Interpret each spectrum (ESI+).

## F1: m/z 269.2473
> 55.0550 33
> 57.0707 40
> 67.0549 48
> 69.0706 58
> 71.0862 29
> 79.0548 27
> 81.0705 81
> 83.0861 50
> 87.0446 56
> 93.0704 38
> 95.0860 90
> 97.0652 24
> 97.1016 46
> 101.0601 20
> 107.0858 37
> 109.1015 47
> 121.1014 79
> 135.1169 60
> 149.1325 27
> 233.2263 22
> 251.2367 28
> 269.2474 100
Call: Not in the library, but it fragments like FA 16:1 offset by +14.0157 = +CH2. That gives C17H32O2 ([M+H]+). Most simply one more CH2 (methylated form or homolog), position undetermined. Treat the relationship as a lead only. tR 314 s.
Peak formulas, by exact mass: 55.0550 C4H7+ | 57.0707 C4H9+ | 67.0549 C5H7+ | 69.0706 C5H9+ | 71.0862 C5H11+ | 79.0548 C6H7+ | 81.0705 C6H9+ | 83.0861 C6H11+ | 93.0704 C7H9+ | 95.0860 C7H11+ | 97.0652 C6H9O+ | 97.1016 C7H13+ | 107.0858 C8H11+ | 109.1015 C8H13+ | 121.1014 C9H13+ | 135.1169 C10H15+ | 233.2263 C17H29+ (2 H2O lost) | 251.2367 C17H31O+ (H2O lost) | 269.2474 C17H33O2+ precursor

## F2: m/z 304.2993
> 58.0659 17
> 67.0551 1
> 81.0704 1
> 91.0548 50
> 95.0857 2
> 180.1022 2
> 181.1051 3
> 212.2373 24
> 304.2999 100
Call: [M]+ of C21H38N: Benzododecinium, CCCCCCCCCCCC[N+](C)(C)Cc1ccccc1, or an isomer much like it. Class: Benzene and substituted derivatives. tR 313 s.
Peak formulas, by exact mass: 58.0659 C3H8N+ | 91.0548 C7H7+ | 212.2373 C14H30N+ (C7H8 lost) | 304.2999 C21H38N+ precursor
Structure candidates for C21H38N [M]+, most likely first: Benzododecinium, CCCCCCCCCCCC[N+](C)(C)Cc1ccccc1, p=95% | none of these, p=5%

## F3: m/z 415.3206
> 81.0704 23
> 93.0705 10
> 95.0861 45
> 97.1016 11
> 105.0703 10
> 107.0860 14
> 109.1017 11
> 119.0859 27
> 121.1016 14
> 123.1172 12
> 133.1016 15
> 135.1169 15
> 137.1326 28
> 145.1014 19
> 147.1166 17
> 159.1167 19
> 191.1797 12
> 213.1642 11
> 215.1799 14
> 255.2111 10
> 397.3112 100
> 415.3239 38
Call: The ion is C27H43O3+. tR 302 s.
Peak formulas, by exact mass: 81.0704 C6H9+ | 93.0705 C7H9+ | 95.0861 C7H11+ | 97.1016 C7H13+ | 105.0703 C8H9+ | 107.0860 C8H11+ | 109.1017 C8H13+ | 119.0859 C9H11+ | 121.1016 C9H13+ | 123.1172 C9H15+ | 133.1016 C10H13+ | 135.1169 C10H15+ | 137.1326 C10H17+ | 145.1014 C11H13+ | 147.1166 C11H15+ | 159.1167 C12H15+ | 191.1797 C14H23+ | 213.1642 C16H21+ | 215.1799 C16H23+ | 255.2111 C19H27+ | 397.3112 C27H41O2+ (H2O lost) | 415.3239 C27H43O3+ precursor

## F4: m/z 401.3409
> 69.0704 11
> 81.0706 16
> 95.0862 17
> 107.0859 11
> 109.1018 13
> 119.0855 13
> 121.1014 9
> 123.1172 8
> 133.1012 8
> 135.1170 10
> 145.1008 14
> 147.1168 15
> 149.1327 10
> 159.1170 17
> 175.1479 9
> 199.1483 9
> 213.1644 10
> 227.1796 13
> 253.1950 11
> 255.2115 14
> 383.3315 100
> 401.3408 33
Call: The ion is C27H45O2+. Class: Steroids and steroid derivatives. tR 305 s.
Peak formulas, by exact mass: 69.0704 C5H9+ | 81.0706 C6H9+ | 95.0862 C7H11+ | 107.0859 C8H11+ | 109.1018 C8H13+ | 119.0855 C9H11+ | 121.1014 C9H13+ | 123.1172 C9H15+ | 133.1012 C10H13+ | 135.1170 C10H15+ | 145.1008 C11H13+ | 147.1168 C11H15+ | 149.1327 C11H17+ | 159.1170 C12H15+ | 175.1479 C13H19+ | 199.1483 C15H19+ | 213.1644 C16H21+ | 227.1796 C17H23+ | 255.2115 C19H27+ | 383.3315 C27H43O+ (H2O lost) | 401.3408 C27H45O2+ precursor

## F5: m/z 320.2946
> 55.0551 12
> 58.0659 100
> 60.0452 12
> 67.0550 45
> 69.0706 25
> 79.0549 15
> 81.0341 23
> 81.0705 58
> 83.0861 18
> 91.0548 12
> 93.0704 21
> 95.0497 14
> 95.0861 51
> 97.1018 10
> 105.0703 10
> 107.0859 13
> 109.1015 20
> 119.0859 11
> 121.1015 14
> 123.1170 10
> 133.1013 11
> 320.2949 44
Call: The ion is C21H38NO+. tR 305 s.
Peak formulas, by exact mass: 55.0551 C4H7+ | 58.0659 C3H8N+ | 60.0452 C2H6NO+ | 67.0550 C5H7+ | 69.0706 C5H9+ | 79.0549 C6H7+ | 81.0341 C5H5O+ | 81.0705 C6H9+ | 83.0861 C6H11+ | 91.0548 C7H7+ | 93.0704 C7H9+ | 95.0497 C6H7O+ | 95.0861 C7H11+ | 97.1018 C7H13+ | 105.0703 C8H9+ | 107.0859 C8H11+ | 109.1015 C8H13+ | 119.0859 C9H11+ | 121.1015 C9H13+ | 123.1170 C9H15+ | 133.1013 C10H13+ | 320.2949 C21H38NO+ precursor

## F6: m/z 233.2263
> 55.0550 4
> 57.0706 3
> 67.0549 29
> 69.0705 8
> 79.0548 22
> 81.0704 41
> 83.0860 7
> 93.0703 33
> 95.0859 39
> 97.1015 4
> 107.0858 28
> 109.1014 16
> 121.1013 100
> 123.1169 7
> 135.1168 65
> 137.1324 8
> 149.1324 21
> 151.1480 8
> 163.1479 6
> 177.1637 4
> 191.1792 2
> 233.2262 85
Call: The ion is C17H29+. tR 315 s.
Peak formulas, by exact mass: 67.0549 C5H7+ | 69.0705 C5H9+ | 79.0548 C6H7+ | 81.0704 C6H9+ | 83.0860 C6H11+ | 93.0703 C7H9+ | 95.0859 C7H11+ | 97.1015 C7H13+ | 107.0858 C8H11+ | 109.1014 C8H13+ | 121.1013 C9H13+ | 123.1169 C9H15+ | 135.1168 C10H15+ (C7H14 lost) | 137.1324 C10H17+ (C7H12 lost) | 149.1324 C11H17+ (C6H12 lost) | 151.1480 C11H19+ (C6H10 lost) | 163.1479 C12H19+ (C5H10 lost) | 177.1637 C13H21+ (C4H8 lost) | 233.2262 C17H29+ precursor

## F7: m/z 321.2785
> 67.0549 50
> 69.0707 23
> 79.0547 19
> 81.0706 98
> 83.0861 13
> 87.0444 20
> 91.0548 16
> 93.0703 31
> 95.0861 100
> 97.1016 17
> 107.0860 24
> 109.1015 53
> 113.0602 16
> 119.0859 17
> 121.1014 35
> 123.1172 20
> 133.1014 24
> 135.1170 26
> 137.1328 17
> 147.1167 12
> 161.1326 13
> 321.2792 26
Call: The ion is C21H37O2+. tR 313 s.
Peak formulas, by exact mass: 67.0549 C5H7+ | 69.0707 C5H9+ | 79.0547 C6H7+ | 81.0706 C6H9+ | 83.0861 C6H11+ | 87.0444 C4H7O2+ | 91.0548 C7H7+ | 93.0703 C7H9+ | 95.0861 C7H11+ | 97.1016 C7H13+ | 107.0860 C8H11+ | 109.1015 C8H13+ | 113.0602 C6H9O2+ | 119.0859 C9H11+ | 121.1014 C9H13+ | 123.1172 C9H15+ | 133.1014 C10H13+ | 135.1170 C10H15+ | 137.1328 C10H17+ | 147.1167 C11H15+ | 161.1326 C12H17+ | 321.2792 C21H37O2+ precursor

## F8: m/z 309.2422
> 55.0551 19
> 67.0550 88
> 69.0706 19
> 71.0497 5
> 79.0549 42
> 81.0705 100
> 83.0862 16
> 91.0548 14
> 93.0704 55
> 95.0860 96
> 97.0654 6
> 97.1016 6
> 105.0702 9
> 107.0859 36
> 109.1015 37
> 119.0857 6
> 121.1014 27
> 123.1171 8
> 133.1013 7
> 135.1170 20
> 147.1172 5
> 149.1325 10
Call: The ion is C19H33O3+. tR 307 s.
Peak formulas, by exact mass: 55.0551 C4H7+ | 67.0550 C5H7+ | 69.0706 C5H9+ | 71.0497 C4H7O+ | 79.0549 C6H7+ | 81.0705 C6H9+ | 83.0862 C6H11+ | 91.0548 C7H7+ | 93.0704 C7H9+ | 95.0860 C7H11+ | 97.0654 C6H9O+ | 97.1016 C7H13+ | 105.0702 C8H9+ | 107.0859 C8H11+ | 109.1015 C8H13+ | 119.0857 C9H11+ | 121.1014 C9H13+ | 123.1171 C9H15+ | 133.1013 C10H13+ | 135.1170 C10H15+ | 147.1172 C11H15+ | 149.1325 C11H17+

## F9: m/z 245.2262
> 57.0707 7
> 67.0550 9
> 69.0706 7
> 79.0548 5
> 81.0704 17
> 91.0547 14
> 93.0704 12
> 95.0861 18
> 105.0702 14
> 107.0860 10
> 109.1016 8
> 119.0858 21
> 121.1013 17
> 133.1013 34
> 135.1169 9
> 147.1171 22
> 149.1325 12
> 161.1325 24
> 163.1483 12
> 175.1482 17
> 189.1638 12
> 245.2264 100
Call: The ion is C18H29+. tR 302 s.
Peak formulas, by exact mass: 57.0707 C4H9+ | 67.0550 C5H7+ | 69.0706 C5H9+ | 79.0548 C6H7+ | 81.0704 C6H9+ | 91.0547 C7H7+ | 93.0704 C7H9+ | 95.0861 C7H11+ | 105.0702 C8H9+ | 107.0860 C8H11+ | 109.1016 C8H13+ | 119.0858 C9H11+ | 121.1013 C9H13+ | 133.1013 C10H13+ | 135.1169 C10H15+ | 147.1171 C11H15+ (C7H14 lost) | 149.1325 C11H17+ (C7H12 lost) | 161.1325 C12H17+ (C6H12 lost) | 163.1483 C12H19+ (C6H10 lost) | 175.1482 C13H19+ (C5H10 lost) | 189.1638 C14H21+ (C4H8 lost) | 245.2264 C18H29+ precursor

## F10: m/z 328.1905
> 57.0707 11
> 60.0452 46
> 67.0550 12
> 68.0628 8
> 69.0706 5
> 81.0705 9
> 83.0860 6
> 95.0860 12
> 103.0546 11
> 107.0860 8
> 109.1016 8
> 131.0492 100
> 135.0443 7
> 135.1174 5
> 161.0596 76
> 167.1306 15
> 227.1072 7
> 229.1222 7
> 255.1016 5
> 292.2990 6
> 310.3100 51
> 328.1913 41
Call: The ion is C20H26NO3+. Class: Benzodioxoles. tR 310 s.
Peak formulas, by exact mass: 57.0707 C4H9+ | 60.0452 C2H6NO+ | 67.0550 C5H7+ | 69.0706 C5H9+ | 81.0705 C6H9+ | 83.0860 C6H11+ | 95.0860 C7H11+ | 103.0546 C8H7+ | 107.0860 C8H11+ | 109.1016 C8H13+ | 131.0492 C9H7O+ | 135.0443 C8H7O2+ | 135.1174 C10H15+ | 161.0596 C10H9O2+ | 227.1072 C15H15O2+ | 229.1222 C15H17O2+ (C5H9NO lost) | 255.1016 C16H15O3+ (C4H11N lost) | 328.1913 C20H26NO3+ precursor

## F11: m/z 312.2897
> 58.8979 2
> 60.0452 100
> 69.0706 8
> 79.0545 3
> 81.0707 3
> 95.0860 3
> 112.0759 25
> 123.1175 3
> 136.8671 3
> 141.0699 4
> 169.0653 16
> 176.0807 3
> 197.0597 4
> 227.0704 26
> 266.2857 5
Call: C19H38NO2+; most likely C19H37NO2 as [M+H]+. No structure assigned. tR 309 s.
Peak formulas, by exact mass: 60.0452 C2H6NO+ | 69.0706 C5H9+ | 112.0759 C6H10NO+ | 266.2857 C18H36N+ (CH2O2 lost)

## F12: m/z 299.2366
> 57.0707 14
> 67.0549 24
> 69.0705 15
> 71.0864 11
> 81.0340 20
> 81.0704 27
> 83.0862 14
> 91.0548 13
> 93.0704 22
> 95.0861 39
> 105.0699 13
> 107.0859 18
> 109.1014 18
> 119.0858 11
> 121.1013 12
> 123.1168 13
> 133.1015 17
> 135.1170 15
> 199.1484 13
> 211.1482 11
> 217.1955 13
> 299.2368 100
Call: The ion is C21H31O+. tR 311 s.
Peak formulas, by exact mass: 57.0707 C4H9+ | 67.0549 C5H7+ | 69.0705 C5H9+ | 71.0864 C5H11+ | 81.0340 C5H5O+ | 81.0704 C6H9+ | 83.0862 C6H11+ | 91.0548 C7H7+ | 93.0704 C7H9+ | 95.0861 C7H11+ | 105.0699 C8H9+ | 107.0859 C8H11+ | 109.1014 C8H13+ | 119.0858 C9H11+ | 121.1013 C9H13+ | 123.1168 C9H15+ | 133.1015 C10H13+ | 135.1170 C10H15+ | 199.1484 C15H19+ | 211.1482 C16H19+ (C5H12O lost) | 217.1955 C16H25+ (C5H6O lost) | 299.2368 C21H31O+ precursor

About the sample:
Organism or sample type: Homo sapiens
Instrument: Q Exactive
Sample metadata: time: visit T2; extract: methanol-water (1:1); material: feces; clinical group: rheumatoid arthritis; method: C18 reverse phase, ESI positive, Q Exactive; treatment: anti-inflammatory diet
Data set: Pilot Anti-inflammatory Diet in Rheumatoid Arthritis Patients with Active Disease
Keywords: rheumatoid arthritis, diet
